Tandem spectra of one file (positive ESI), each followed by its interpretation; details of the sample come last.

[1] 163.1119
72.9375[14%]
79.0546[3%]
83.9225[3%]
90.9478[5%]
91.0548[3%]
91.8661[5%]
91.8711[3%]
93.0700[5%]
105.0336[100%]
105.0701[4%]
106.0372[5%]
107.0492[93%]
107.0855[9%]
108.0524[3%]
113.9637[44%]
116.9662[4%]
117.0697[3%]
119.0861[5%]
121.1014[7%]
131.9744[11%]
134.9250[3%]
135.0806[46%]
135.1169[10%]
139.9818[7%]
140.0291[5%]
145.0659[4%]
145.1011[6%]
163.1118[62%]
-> Composition C11H15O+; not identified further. RT = 263 s.
Annotated peaks: m/z 93.0700 C7H9+; m/z 105.0336 C7H5O+; m/z 107.0492 C7H7O+; m/z 107.0855 C8H11+; m/z 119.0861 C9H11+; m/z 121.1014 C9H13+; m/z 135.0806 C9H11O+; m/z 135.1169 C10H15+; m/z 145.1011 C11H13+; m/z 163.1118 C11H15O+ (precursor)

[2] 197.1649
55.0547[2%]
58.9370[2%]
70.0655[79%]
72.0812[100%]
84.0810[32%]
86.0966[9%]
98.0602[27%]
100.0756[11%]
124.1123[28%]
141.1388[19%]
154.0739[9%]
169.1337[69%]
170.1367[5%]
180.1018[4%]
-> Composition C11H21N2O+; not identified further. RT = 98 s.
Annotated peaks: m/z 70.0655 C4H8N+; m/z 72.0812 C4H10N+; m/z 84.0810 C5H10N+; m/z 86.0966 C5H12N+; m/z 98.0602 C5H8NO+; m/z 100.0756 C5H10NO+; m/z 124.1123 C8H14N+; m/z 141.1388 C8H17N2+; m/z 169.1337 C9H17N2O+

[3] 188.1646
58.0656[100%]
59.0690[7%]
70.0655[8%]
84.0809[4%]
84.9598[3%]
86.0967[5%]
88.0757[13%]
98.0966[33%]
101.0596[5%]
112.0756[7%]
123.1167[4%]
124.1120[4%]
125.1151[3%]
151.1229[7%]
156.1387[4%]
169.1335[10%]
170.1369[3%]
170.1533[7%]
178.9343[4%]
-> Composition C10H22NO2+; not identified further. RT = 25 s.
Annotated peaks: m/z 58.0656 C3H8N+; m/z 70.0655 C4H8N+; m/z 84.0809 C5H10N+; m/z 86.0967 C5H12N+; m/z 88.0757 C4H10NO+; m/z 98.0966 C6H12N+; m/z 101.0596 C5H9O2+; m/z 170.1533 C10H20NO+

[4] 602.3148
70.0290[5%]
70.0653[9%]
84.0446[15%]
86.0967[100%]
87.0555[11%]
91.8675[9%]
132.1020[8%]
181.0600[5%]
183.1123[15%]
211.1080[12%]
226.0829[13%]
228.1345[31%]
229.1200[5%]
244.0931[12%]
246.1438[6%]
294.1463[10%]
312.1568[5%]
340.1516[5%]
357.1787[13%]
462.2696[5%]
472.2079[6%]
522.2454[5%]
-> Ion C25H44N7O10+, likely [M+H]+ of C25H43N7O10; structure open. RT = 173 s.
Annotated peaks: m/z 70.0290 C3H4NO+; m/z 70.0653 C4H8N+; m/z 84.0446 C4H6NO+; m/z 86.0967 C5H12N+; m/z 87.0555 C3H7N2O+; m/z 132.1020 C6H14NO2+; m/z 183.1123 C9H15N2O2+; m/z 211.1080 C10H15N2O3+; m/z 228.1345 C10H18N3O3+; m/z 229.1200 C11H13N6+; m/z 244.0931 C9H14N3O5+; m/z 294.1463 C15H16N7+; m/z 340.1516 C15H22N3O6+; m/z 357.1787 C17H27NO7+•

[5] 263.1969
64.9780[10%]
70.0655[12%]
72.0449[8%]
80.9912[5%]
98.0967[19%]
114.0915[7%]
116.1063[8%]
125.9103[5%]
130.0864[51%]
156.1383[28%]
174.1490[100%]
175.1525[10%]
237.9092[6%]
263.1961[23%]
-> Ion C12H27N2O4+, likely [M+H]+ of C12H26N2O4; structure open. RT = 46 s.
Annotated peaks: m/z 70.0655 C4H8N+; m/z 72.0449 C3H6NO+; m/z 98.0967 C6H12N+; m/z 114.0915 C6H12NO+; m/z 116.1063 C6H14NO+; m/z 130.0864 C6H12NO2+; m/z 156.1383 C9H18NO+; m/z 174.1490 C9H20NO2+; m/z 263.1961 C12H27N2O4+ (precursor)

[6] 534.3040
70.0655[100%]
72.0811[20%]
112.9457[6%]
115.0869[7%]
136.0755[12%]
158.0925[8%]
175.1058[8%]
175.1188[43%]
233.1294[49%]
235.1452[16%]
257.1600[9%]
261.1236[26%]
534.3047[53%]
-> Composition C25H40N7O6+; not identified further. Likely class: Polypeptides. RT = 161 s.
Annotated peaks: m/z 70.0655 C4H8N+; m/z 72.0811 C4H10N+; m/z 115.0869 C5H11N2O+; m/z 136.0755 C8H10NO+; m/z 158.0925 C6H12N3O2+; m/z 175.1188 C6H15N4O2+; m/z 233.1294 C13H17N2O2+; m/z 235.1452 C13H19N2O2+; m/z 261.1236 C14H17N2O3+; m/z 534.3047 C25H40N7O6+ (precursor)

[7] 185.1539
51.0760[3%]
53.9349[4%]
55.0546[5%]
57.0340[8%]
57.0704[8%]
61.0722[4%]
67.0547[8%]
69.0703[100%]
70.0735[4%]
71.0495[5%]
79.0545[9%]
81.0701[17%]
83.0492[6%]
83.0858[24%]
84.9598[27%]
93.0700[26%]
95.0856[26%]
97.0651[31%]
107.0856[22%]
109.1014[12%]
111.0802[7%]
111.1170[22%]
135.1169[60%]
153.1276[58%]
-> Composition C11H21O2+; not identified further. RT = 295 s.
Annotated peaks: m/z 55.0546 C4H7+; m/z 57.0340 C3H5O+; m/z 57.0704 C4H9+; m/z 67.0547 C5H7+; m/z 69.0703 C5H9+; m/z 71.0495 C4H7O+; m/z 79.0545 C6H7+; m/z 81.0701 C6H9+; m/z 83.0492 C5H7O+; m/z 83.0858 C6H11+; m/z 93.0700 C7H9+; m/z 95.0856 C7H11+; m/z 97.0651 C6H9O+; m/z 107.0856 C8H11+; m/z 109.1014 C8H13+; m/z 111.0802 C7H11O+; m/z 111.1170 C8H15+; m/z 135.1169 C10H15+; m/z 153.1276 C10H17O+

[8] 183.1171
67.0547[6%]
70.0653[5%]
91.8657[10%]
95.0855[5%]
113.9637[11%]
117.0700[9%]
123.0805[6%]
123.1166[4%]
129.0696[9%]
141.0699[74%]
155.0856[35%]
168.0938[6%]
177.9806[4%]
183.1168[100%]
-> Composition C14H15+; not identified further. RT = 256 s.
Annotated peaks: m/z 67.0547 C5H7+; m/z 95.0855 C7H11+; m/z 117.0700 C9H9+; m/z 129.0696 C10H9+; m/z 141.0699 C11H9+; m/z 155.0856 C12H11+; m/z 183.1168 C14H15+ (precursor)

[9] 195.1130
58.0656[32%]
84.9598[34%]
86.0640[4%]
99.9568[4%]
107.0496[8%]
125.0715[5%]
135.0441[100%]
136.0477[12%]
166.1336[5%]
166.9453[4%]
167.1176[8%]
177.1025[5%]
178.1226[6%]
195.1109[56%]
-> Ion C10H15N2O2+, likely [M+H]+ of C10H14N2O2; structure open. RT = 25 s.
Annotated peaks: m/z 58.0656 C3H8N+; m/z 107.0496 C7H7O+; m/z 125.0715 C6H9N2O+; m/z 135.0441 C8H7O2+; m/z 167.1176 C9H15N2O+; m/z 177.1025 C10H13N2O+; m/z 195.1109 C10H15N2O2+ (precursor)

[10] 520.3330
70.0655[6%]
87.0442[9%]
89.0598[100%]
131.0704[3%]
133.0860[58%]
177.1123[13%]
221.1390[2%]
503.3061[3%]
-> Composition C22H50NO12+; not identified further. Likely class: Organooxygen compounds. RT = 173 s.
Annotated peaks: m/z 87.0442 C4H7O2+; m/z 89.0598 C4H9O2+; m/z 133.0860 C6H13O3+; m/z 177.1123 C8H17O4+

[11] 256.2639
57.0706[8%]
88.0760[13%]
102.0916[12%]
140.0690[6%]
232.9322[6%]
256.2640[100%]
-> Ion C16H34NO+, likely [M+H]+ of C16H33NO; structure open. RT = 456 s.
Structure candidates for C16H33NO [M+H]+, most likely first: 0.35 4-Dodecylmorpholine, CCCCCCCCCCCCN1CCOCC1; 0.12 Palmitamide, CCCCCCCCCCCCCCCC(N)=O; 0.53 none of these
Annotated peaks: m/z 57.0706 C4H9+; m/z 88.0760 C4H10NO+; m/z 102.0916 C5H12NO+; m/z 256.2640 C16H34NO+ (precursor)

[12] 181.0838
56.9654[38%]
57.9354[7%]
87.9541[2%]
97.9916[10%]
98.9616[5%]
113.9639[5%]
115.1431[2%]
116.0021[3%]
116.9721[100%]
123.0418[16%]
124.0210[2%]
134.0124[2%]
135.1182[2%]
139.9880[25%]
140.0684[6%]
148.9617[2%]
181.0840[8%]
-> Not annotated. RT = 416 s

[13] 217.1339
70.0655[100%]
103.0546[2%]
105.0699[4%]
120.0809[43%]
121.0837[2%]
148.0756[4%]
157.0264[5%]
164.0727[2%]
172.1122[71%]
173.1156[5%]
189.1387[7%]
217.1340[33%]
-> Ion C13H17N2O+, likely [M+H]+ of C13H16N2O; structure open. RT = 175 s.
Annotated peaks: m/z 70.0655 C4H8N+; m/z 105.0699 C8H9+; m/z 120.0809 C8H10N+; m/z 148.0756 C9H10NO+; m/z 172.1122 C12H14N+; m/z 189.1387 C12H17N2+; m/z 217.1340 C13H17N2O+ (precursor)

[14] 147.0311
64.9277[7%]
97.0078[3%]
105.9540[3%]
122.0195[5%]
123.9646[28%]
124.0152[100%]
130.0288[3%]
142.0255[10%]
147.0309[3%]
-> Unknown. RT = 444 s

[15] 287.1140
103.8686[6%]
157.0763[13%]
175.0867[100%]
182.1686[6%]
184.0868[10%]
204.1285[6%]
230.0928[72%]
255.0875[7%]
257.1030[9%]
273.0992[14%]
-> Ion C14H15N4O3+, likely [M+H]+ of C14H14N4O3; structure open. Likely class: Pteridines and derivatives. RT = 194 s.
Structure candidates for C14H14N4O3 [M+H]+, most likely first: 0.32 10-(methoxymethyl)-7,8-dimethylbenzo[g]pteridine-2,4-dione, COCn1c2nc(=O)[nH]c(=O)c-2nc2cc(C)c(C)cc21; 0.08 10-(2-hydroxyethyl)-7,8-dimethylbenzo[g]pteridine-2,4-dione, Cc1cc2nc3c(=O)[nH]c(=O)nc-3n(CCO)c2cc1C; 0.04 COCn1c(=O)nc(O)c2nc3cc(C)c(C)cc3nc21 (in silico); 0.03 Cc1cc2c(cc1C)[n+]([O-])c1c(=O)n(C)c(=O)nc-1n2C; 0.53 none of these
Annotated peaks: m/z 157.0763 C10H9N2+; m/z 175.0867 C10H11N2O+; m/z 184.0868 C11H10N3+; m/z 230.0928 C12H12N3O2+; m/z 255.0875 C13H11N4O2+; m/z 257.1030 C13H13N4O2+; m/z 273.0992 C13H13N4O3+

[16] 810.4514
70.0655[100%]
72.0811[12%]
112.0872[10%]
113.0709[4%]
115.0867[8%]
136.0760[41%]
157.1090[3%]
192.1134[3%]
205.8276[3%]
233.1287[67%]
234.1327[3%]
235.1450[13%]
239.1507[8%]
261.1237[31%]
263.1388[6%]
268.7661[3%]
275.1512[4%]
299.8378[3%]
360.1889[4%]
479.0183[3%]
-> Ion C40H60N9O9+, likely [M+H]+ of C40H59N9O9; structure open. Likely class: Polypeptides. RT = 209 s.
Structure candidates for C40H59N9O9 [M+H]+, most likely first: 0.10 CC(C)CC(NC(=O)C(Cc1ccc(O)cc1)NC(=O)C(CCCN=C(N)N)NC(=O)C(NC(=O)C(Cc1ccc(O)cc1)NC(=O)C1CCCN1)C(C)C)C(=O)O; 0.90 none of these
Annotated peaks: m/z 70.0655 C4H8N+; m/z 72.0811 C4H10N+; m/z 112.0872 C5H10N3+; m/z 115.0867 C5H11N2O+; m/z 136.0760 C8H10NO+; m/z 233.1287 C13H17N2O2+; m/z 235.1450 C13H19N2O2+; m/z 239.1507 C11H19N4O2+; m/z 261.1237 C14H17N2O3+; m/z 263.1388 C14H19N2O3+; m/z 275.1512 C14H19N4O2+

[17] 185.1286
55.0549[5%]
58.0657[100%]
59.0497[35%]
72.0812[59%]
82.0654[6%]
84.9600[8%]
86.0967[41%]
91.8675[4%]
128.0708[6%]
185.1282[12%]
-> Composition C9H17N2O2+; not identified further. RT = 134 s.
Annotated peaks: m/z 55.0549 C4H7+; m/z 58.0657 C3H8N+; m/z 59.0497 C3H7O+; m/z 72.0812 C4H10N+; m/z 82.0654 C5H8N+; m/z 86.0967 C5H12N+; m/z 128.0708 C6H10NO2+; m/z 185.1282 C9H17N2O2+ (precursor)

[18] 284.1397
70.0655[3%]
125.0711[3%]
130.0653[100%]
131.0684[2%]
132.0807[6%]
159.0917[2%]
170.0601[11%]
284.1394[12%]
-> [M+H]+ of cyclo(L-Trp-L-Pro) (C16H17N3O2); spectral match. O=C1NC(Cc2c[nH]c3ccccc23)C(=O)N2CCCC12. (Carboxylic acids and derivatives). RT = 185 s.
Annotated peaks: m/z 125.0711 C6H9N2O+; m/z 130.0653 C9H8N+ indolylmethyl (quinolinium); m/z 132.0807 C9H10N+ (piece *Cc1c[nH]c2ccccc12); m/z 159.0917 C10H11N2+ tryptophan immonium; m/z 170.0601 C11H8NO+; m/z 284.1394 C16H18N3O2+ (precursor)

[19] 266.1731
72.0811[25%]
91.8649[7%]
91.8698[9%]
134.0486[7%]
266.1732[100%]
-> Ion C13H25NNaO3+, likely [M+Na]+ of C13H25NO3; structure open. Likely class: Fatty Acyls. This ion alone may not settle the call. RT = 261 s.
Annotated peaks: m/z 72.0811 C4H10N+; m/z 266.1732 C13H25NNaO3+ (precursor)

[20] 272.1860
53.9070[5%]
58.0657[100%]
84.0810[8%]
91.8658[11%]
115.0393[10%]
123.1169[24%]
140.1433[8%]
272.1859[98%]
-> Ion C14H26NO4+, likely [M+H]+ of C14H25NO4; structure open. RT = 134 s.
Structure candidates for C14H25NO4 [M+H]+, most likely first: 0.25 COC(=O)CCC(=O)OC1CC(C)(C)NC(C)(C)C1; 0.23 CC1(C)CC(OC(=O)CCCC(=O)O)CC(C)(C)N1; 0.04 CC(CC(=O)OC1CC(C)(C)NC(C)(C)C1)C(=O)O; 0.48 none of these
Annotated peaks: m/z 58.0657 C3H8N+; m/z 84.0810 C5H10N+; m/z 115.0393 C5H7O3+; m/z 123.1169 C9H15+; m/z 140.1433 C9H18N+; m/z 272.1859 C14H26NO4+ (precursor)

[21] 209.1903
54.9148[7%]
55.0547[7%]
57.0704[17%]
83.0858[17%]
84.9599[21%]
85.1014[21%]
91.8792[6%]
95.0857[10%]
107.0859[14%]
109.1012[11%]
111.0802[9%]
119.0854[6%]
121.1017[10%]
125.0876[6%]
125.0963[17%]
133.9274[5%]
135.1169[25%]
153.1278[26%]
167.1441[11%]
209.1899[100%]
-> Composition C14H25O+; not identified further. RT = 319 s.
Structure candidates for C14H26O2 [M+H-H2O]+, most likely first: 0.30 2,4,7,9-Tetramethyl-5-decyne-4,7-diol, CC(C)CC(C)(O)C#CC(C)(O)CC(C)C; 0.70 none of these
Annotated peaks: m/z 55.0547 C4H7+; m/z 57.0704 C4H9+; m/z 83.0858 C6H11+; m/z 85.1014 C6H13+; m/z 95.0857 C7H11+; m/z 107.0859 C8H11+; m/z 109.1012 C8H13+; m/z 111.0802 C7H11O+; m/z 121.1017 C9H13+; m/z 125.0963 C8H13O+; m/z 135.1169 C10H15+; m/z 153.1278 C10H17O+; m/z 167.1441 C11H19O+; m/z 209.1899 C14H25O+ (precursor)

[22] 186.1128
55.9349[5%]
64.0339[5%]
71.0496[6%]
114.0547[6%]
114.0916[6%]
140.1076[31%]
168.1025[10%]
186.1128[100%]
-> Ion C9H16NO3+, likely [M+H]+ of C9H15NO3; structure open. RT = 47 s.
Structure candidates for C9H15NO3 [M+H]+, most likely first: 0.09 5-oxo-5-pyrrolidin-1-ylpentanoic acid, O=C(O)CCCC(=O)N1CCCC1; 0.04 2-Hepteneoylglycine, CCCCC=CC(=O)C(N)C(=O)O; 0.87 none of these
Annotated peaks: m/z 71.0496 C4H7O+; m/z 114.0547 C5H8NO2+; m/z 114.0916 C6H12NO+; m/z 140.1076 C8H14NO+; m/z 168.1025 C9H14NO2+; m/z 186.1128 C9H16NO3+ (precursor)

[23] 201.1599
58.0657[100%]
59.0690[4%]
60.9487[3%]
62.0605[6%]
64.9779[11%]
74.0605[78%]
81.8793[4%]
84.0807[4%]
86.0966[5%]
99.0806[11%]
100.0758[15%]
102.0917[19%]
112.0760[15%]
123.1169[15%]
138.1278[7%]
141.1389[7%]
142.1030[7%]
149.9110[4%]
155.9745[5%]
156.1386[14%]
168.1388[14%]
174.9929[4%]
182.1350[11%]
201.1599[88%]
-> Composition C10H21N2O2+; not identified further. RT = 34 s.
Structure candidates for C10H20N2O2 [M+H]+, most likely first: 0.14 N-(1-hydroxy-2,2,5,5-tetramethylpyrrolidin-3-yl)acetamide, CC(=O)NC1CC(C)(C)N(O)C1(C)C; 0.12 N-(1-hydroxy-2,2,6,6-tetramethylpiperidin-4-yl)formamide, CC1(C)CC(NC=O)CC(C)(C)N1O; 0.74 none of these
Annotated peaks: m/z 58.0657 C3H8N+; m/z 62.0605 C2H8NO+; m/z 74.0605 C3H8NO+; m/z 84.0807 C5H10N+; m/z 86.0966 C5H12N+; m/z 99.0806 C6H11O+; m/z 100.0758 C5H10NO+; m/z 102.0917 C5H12NO+; m/z 112.0760 C6H10NO+; m/z 123.1169 C9H15+; m/z 138.1278 C9H16N+; m/z 141.1389 C8H17N2+; m/z 156.1386 C9H18NO+; m/z 201.1599 C10H21N2O2+ (precursor)

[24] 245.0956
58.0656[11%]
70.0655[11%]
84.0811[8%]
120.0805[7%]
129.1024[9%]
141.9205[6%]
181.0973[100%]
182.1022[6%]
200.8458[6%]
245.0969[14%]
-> Ion C10H17N2O3S+, likely [M+H]+ of C10H16N2O3S; structure open. Likely class: Carboxylic acids and derivatives. RT = 29 s.
Structure candidates for C10H16N2O3S [M+H]+, most likely first: 0.22 Cyclo(L-Pro-OMet), C[S+]([O-])CCC1NC(=O)C2CCCN2C1=O; 0.78 none of these
Annotated peaks: m/z 58.0656 C3H8N+; m/z 70.0655 C4H8N+; m/z 84.0811 C5H10N+; m/z 120.0805 C8H10N+; m/z 129.1024 C6H13N2O+; m/z 181.0973 C9H13N2O2+; m/z 245.0969 C10H17N2O3S+ (precursor)

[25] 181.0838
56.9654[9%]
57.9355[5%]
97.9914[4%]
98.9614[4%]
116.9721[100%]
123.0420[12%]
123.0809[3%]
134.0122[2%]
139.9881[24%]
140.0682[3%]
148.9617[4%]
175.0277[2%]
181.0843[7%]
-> No confident match or formula. RT = 447 s

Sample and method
Organism: Pseudomonas psychrophila
Instrument: Q Exactive
Preparation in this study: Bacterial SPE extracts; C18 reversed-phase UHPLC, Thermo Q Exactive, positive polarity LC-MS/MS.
Method: C18 RP, positive, Q Exactive
Dataset: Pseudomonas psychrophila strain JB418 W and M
Keywords: bacteria, cheese culture
